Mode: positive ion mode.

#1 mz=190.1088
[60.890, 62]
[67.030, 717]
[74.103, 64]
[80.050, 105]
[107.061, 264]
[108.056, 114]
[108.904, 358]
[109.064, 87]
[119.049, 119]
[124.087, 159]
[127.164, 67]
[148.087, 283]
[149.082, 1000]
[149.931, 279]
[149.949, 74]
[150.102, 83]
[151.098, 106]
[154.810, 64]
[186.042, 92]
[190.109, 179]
Composition C9H12N5+; not identified further. It comes off at 490 s.
Peak formulas, by exact mass: 67.030: C3H3N2+; 80.050: C5H6N+; 107.061: C6H7N2+; 108.056: C5H6N3+; 124.087: C6H10N3+; 148.087: C8H10N3+; 149.082: C7H9N4+; 150.102: C8H12N3+; 151.098: C7H11N4+; 190.109: C9H12N5+ precursor

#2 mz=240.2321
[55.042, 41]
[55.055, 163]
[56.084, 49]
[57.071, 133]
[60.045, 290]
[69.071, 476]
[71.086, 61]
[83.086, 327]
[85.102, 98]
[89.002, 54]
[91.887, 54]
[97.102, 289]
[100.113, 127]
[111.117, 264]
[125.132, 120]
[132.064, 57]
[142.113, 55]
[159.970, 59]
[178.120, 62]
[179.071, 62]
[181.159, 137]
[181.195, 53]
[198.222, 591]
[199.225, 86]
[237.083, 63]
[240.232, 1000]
Composition C15H30NO+; not identified further. It comes off at 491 s.
Peak formulas, by exact mass: 55.055: C4H7+; 57.071: C4H9+; 60.045: C2H6NO+; 69.071: C5H9+; 71.086: C5H11+; 83.086: C6H11+; 85.102: C6H13+; 97.102: C7H13+; 100.113: C6H14N+; 111.117: C8H15+; 125.132: C9H17+; 181.159: C12H21O+; 181.195: C13H25+; 198.222: C13H28N+; 240.232: C15H30NO+ precursor

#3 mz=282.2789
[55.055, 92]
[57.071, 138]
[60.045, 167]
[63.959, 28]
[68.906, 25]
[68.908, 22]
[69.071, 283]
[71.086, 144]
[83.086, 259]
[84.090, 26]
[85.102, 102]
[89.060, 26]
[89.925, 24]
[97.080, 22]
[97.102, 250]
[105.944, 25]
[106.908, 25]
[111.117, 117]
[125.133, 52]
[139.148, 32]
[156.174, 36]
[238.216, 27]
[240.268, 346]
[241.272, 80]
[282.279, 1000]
Composition C18H36NO+; not identified further. It comes off at 493 s.
Ranked candidates: 27% N-[(E)-hexadec-2-enyl]acetamide, CCCCCCCCCCCCCC=CCNC(C)=O as [M+H]+; 8% N-[(2S,3R)-3-hydroxyhexadecan-2-yl]acetamide, CCCCCCCCCCCCCC(O)C(C)NC(C)=O as [M+H-H2O]+; 65% none of these
Peak formulas, by exact mass: 55.055: C4H7+; 57.071: C4H9+; 60.045: C2H6NO+; 69.071: C5H9+; 71.086: C5H11+; 83.086: C6H11+; 85.102: C6H13+; 97.102: C7H13+; 111.117: C8H15+; 125.133: C9H17+; 139.148: C10H19+; 156.174: C10H22N+; 240.268: C16H34N+; 282.279: C18H36NO+ precursor

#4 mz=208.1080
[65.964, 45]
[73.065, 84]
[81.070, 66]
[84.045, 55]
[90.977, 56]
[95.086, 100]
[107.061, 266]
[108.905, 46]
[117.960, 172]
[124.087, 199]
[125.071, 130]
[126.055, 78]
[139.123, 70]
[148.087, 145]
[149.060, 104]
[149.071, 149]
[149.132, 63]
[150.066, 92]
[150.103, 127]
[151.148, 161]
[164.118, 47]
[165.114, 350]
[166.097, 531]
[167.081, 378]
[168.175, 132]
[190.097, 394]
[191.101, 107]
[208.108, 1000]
Composition C10H14N3O2+; not identified further. It comes off at 493 s.
Peak formulas, by exact mass: 73.065: C4H9O+; 81.070: C6H9+; 84.045: C4H6NO+; 95.086: C7H11+; 107.061: C6H7N2+; 124.087: C6H10N3+; 125.071: C6H9N2O+; 126.055: C6H8NO2+; 148.087: C8H10N3+; 149.060: C9H9O2+; 149.071: C8H9N2O+; 150.066: C7H8N3O+; 150.103: C8H12N3+; 164.118: C9H14N3+; 166.097: C8H12N3O+; 167.081: C8H11N2O2+; 190.097: C10H12N3O+; 208.108: C10H14N3O2+ precursor

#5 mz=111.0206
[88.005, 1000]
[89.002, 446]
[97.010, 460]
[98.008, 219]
No confident match or formula. It comes off at 495 s.

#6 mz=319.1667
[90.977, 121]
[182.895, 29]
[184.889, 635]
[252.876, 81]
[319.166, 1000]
Unknown. It comes off at 495 s.

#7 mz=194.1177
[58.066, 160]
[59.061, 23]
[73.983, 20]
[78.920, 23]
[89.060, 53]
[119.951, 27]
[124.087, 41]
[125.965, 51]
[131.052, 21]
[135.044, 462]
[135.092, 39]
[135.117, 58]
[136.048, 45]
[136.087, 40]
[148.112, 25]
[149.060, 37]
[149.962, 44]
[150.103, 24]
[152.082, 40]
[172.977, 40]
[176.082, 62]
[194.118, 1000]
Likely formula C11H15NO2 ([M+H]+, ion C11H16NO2+). It comes off at 495 s.
Peak formulas, by exact mass: 58.066: C3H8N+; 135.044: C8H7O2+; 135.117: C10H15+; 148.112: C10H14N+; 149.060: C9H9O2+; 194.118: C11H16NO2+ precursor

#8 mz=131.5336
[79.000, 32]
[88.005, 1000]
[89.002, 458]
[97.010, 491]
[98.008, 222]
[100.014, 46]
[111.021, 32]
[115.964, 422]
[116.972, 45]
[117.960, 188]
Unknown. It comes off at 495 s.

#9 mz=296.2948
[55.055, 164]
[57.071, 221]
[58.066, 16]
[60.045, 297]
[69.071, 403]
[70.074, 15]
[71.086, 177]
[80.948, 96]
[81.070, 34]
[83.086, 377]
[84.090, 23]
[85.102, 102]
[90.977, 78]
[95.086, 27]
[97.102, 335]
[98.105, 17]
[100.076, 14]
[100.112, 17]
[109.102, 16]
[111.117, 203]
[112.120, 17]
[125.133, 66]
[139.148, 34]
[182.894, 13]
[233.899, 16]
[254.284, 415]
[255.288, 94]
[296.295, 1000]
Composition C19H38NO+; not identified further. It comes off at 496 s.
Peak formulas, by exact mass: 55.055: C4H7+; 57.071: C4H9+; 60.045: C2H6NO+; 69.071: C5H9+; 71.086: C5H11+; 81.070: C6H9+; 83.086: C6H11+; 85.102: C6H13+; 95.086: C7H11+; 97.102: C7H13+; 100.112: C6H14N+; 111.117: C8H15+; 125.133: C9H17+; 139.148: C10H19+; 254.284: C17H36N+; 296.295: C19H38NO+ precursor

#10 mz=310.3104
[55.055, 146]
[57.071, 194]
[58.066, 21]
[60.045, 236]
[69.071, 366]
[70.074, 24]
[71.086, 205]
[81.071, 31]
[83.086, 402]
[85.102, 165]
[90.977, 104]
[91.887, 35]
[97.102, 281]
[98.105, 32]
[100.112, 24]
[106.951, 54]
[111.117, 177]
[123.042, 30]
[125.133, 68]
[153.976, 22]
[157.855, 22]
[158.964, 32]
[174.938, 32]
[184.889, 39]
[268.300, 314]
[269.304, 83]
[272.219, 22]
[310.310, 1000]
Composition C20H40NO+; not identified further. It comes off at 496 s.
Ranked candidates for C20H39NO [M+H]+: 30% N-[(Z)-octadec-9-enyl]acetamide, CCCCCCCCC=CCCCCCCCCNC(C)=O; 70% none of these
Peak formulas, by exact mass: 55.055: C4H7+; 57.071: C4H9+; 58.066: C3H8N+; 60.045: C2H6NO+; 69.071: C5H9+; 71.086: C5H11+; 81.071: C6H9+; 83.086: C6H11+; 85.102: C6H13+; 97.102: C7H13+; 100.112: C6H14N+; 111.117: C8H15+; 125.133: C9H17+; 268.300: C18H38N+; 310.310: C20H40NO+ precursor

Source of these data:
Species named by the depositors: Homo sapiens
MS platform: Q Exactive
Study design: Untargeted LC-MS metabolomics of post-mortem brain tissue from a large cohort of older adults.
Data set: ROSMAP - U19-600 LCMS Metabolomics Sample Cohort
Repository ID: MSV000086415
